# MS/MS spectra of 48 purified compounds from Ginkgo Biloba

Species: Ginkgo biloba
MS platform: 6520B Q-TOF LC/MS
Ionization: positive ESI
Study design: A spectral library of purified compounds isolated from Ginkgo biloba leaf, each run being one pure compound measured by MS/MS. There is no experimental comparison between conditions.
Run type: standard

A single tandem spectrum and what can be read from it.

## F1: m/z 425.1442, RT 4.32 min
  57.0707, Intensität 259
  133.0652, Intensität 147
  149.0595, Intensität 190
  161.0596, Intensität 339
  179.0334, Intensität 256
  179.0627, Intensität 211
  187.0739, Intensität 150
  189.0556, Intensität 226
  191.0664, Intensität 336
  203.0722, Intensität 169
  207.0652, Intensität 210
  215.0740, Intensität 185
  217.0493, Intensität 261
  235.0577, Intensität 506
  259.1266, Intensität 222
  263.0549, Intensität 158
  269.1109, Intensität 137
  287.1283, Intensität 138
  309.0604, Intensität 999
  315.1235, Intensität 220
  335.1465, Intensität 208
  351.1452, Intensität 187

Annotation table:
F1 (425.1442): The ion is C20H25O10+.
Peak assignments: 315.1235 = C18H19O5+; 309.0604 = C14H13O8+; 287.1283 = C17H19O4+; 263.0549 = C13H11O6+; 217.0493 = C12H9O4+; 207.0652 = C11H11O4+; 189.0556 = C11H9O3+; 179.0334 = C9H7O4+; 161.0596 = C10H9O2+; 149.0595 = C9H9O2+; 133.0652 = C9H9O+; 57.0707 = C4H9+
